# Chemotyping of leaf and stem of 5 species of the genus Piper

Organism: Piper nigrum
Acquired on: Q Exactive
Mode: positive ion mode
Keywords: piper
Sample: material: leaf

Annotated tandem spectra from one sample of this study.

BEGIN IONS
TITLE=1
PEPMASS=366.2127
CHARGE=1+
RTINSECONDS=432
59.050 21 C3H7O+
71.050 62 C4H7O+
81.071 33 C6H9+
85.029 61 C4H5O2+
93.070 206 C7H9+
95.086 30 C7H11+
107.086 216 C8H11+
109.102 176 C8H13+
123.117 156
127.040 20 C6H7O3+
133.101 183
145.050 35 C6H9O4+
151.112 547 C10H15O+
169.122 999 C10H17O2+
187.133 39 C10H19O3+
331.176 68
366.214 23 precursor
END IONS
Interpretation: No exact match. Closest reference: 2-(hydroxymethyl)-6-(6-hydroxy-6-methyl-3-propan-2-ylcyclohex-3-en-1-yl)oxyoxane-3,4,5-triol, CC(C)C1=CCC(C)(O)C(OC2OC(CO)C(O)C(O)C2O)C1 ([M+NH4]+ 350.2173), shifted by +15.9949 (+O). Ion C16H32NO8+, neutral C16H28O8. Suggests an extra oxygen (hydroxylated or oxidized form). The scaffold is a hypothesis.

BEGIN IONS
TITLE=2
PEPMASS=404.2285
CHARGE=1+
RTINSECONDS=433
85.065 43 C5H9O+
95.086 161 C7H11+
113.060 97 C6H9O2+
119.086 45 C9H11+
121.102 21
123.081 133 C8H11O+
135.117 97 C10H15+
137.096 22
147.117 35
149.096 152 C10H13O+
151.148 39
161.133 94 C12H17+
163.112 82 C11H15O+
165.128 52 C11H17O+
179.143 35
189.128 123 C13H17O+
207.138 999 C13H19O2+
225.149 159 C13H21O3+
END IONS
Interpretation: C19H34NO8+; most likely C19H30O8 as [M+NH4]+. No structure assigned.

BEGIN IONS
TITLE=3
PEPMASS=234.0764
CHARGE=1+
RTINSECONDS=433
98.976 26
103.055 32
106.066 572 C7H8N+
131.049 913 C9H7O+
132.045 47 C8H6NO+
147.117 21
158.997 43
177.007 23
192.066 999 C10H10NO3+
216.066 20
END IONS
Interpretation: Composition C12H12NO4+; not identified further.

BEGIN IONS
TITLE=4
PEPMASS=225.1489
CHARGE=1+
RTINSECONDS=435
67.055 71 C5H7+
85.065 183 C5H9O+
95.086 999 C7H11+
107.086 79 C8H11+
113.060 170 C6H9O2+
119.086 175 C9H11+
121.101 92 C9H13+
123.081 490 C8H11O+
135.117 239 C10H15+
137.097 51 C9H13O+
141.959 65
147.117 78 C11H15+
149.096 358 C10H13O+
151.148 73 C11H19+
160.972 55
161.133 142 C12H17+
163.111 55 C11H15O+
165.127 121 C11H17O+
179.143 54 C12H19O+
189.128 134 C13H17O+
201.973 65
207.138 139 C13H19O2+
END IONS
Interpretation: Composition C13H21O3+; not identified further. May be an in-source fragment of 2.

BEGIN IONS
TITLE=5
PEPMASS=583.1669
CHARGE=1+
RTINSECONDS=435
121.029 999 C7H5O2+
163.039 401 C9H7O3+
261.040 239 C13H9O6+
285.041 181 C15H9O6+
291.050 202 C14H11O7+
309.060 240 C14H13O8+
315.049 198
345.062 185 C17H13O8+
363.071 248 C17H15O9+
375.071 204 C18H15O9+
379.082 247
393.082 354 C18H17O10+
409.093 227
411.092 367 C18H19O11+
427.103 280
445.114 303 C22H21O10+
469.114 182 C24H21O10+
481.114 297 C25H21O10+
511.122 263
529.134 325
547.146 469 C26H27O13+
565.155 205 C26H29O14+
END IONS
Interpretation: C26H31O15+; most likely C26H30O15 as [M+H]+. No structure assigned.
Chance of each structure for C26H30O15 [M+H]+: O=C(CC(=O)c1c(O)c(C2OCC(O)C(O)C2O)c(O)c(C2OC(CO)C(O)C(O)C2O)c1O)c1ccc(O)cc1, p=12% | other, p=88%

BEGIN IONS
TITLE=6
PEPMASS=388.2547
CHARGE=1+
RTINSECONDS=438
87.045 30
89.060 999 C4H9O2+ (piece *CCOCCO)
133.086 700 C6H13O3+ (piece *CCOCCOCCO)
177.112 232 C8H17O4+ (piece *CCOCCOCCOCCO)
221.139 36
283.175 38
327.201 35
371.228 768 C16H35O9+
388.255 80 precursor
END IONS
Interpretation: [M+NH4]+ of C16H34O9: Octaethylene glycol, OCCOCCOCCOCCOCCOCCOCCOCCO. Class: Organooxygen compounds.
Chance of each structure for C16H34O9 [M+NH4]+: Octaethylene glycol, OCCOCCOCCOCCOCCOCCOCCOCCO, p=92% | other, p=8%

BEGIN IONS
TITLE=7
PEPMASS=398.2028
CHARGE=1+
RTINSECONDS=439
69.034 26
85.029 581 C4H5O2+
97.029 79 C5H5O2+
97.102 54 C7H13+
99.045 60 C5H7O2+
103.039 624 C4H7O3+
109.029 51 C6H5O2+
115.112 45 C7H15O+
127.039 939 C6H7O3+
145.050 929 C6H9O4+
163.060 999 C6H11O5+
187.060 64 C8H11O5+
205.070 70 C8H13O6+
249.061 83
271.081 140
289.091 191
307.103 876
325.112 45
363.167 23
END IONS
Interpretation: C16H32NO10+; most likely C16H28O10 as [M+NH4]+. No structure assigned.
Chance of each structure for C16H28O10 [M+NH4]+: CCC(C)OC1OC(COC(=O)CC(C)(O)CC(=O)O)C(O)C(O)C1O (in silico), p=9% | CCCCOC1OC(COC(=O)CC(C)(O)CC(=O)O)C(O)C(O)C1O (in silico), p=4% | CC(C)COC1OC(COC(=O)CC(C)(O)CC(=O)O)C(O)C(O)C1O (in silico), p=3% | other, p=84%

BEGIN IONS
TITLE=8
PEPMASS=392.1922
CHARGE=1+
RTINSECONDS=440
57.071 23
71.086 44 C5H11+
107.050 21
149.023 199 C8H5O3+
150.027 100
163.075 64 C10H11O2+
167.034 34
167.070 34
177.127 49 C12H17O+
195.102 999 C11H15O3+
195.138 47 C12H19O2+
213.112 555 C11H17O4+
END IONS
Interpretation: C17H30NO9+; most likely C17H26O9 as [M+NH4]+. No structure assigned.
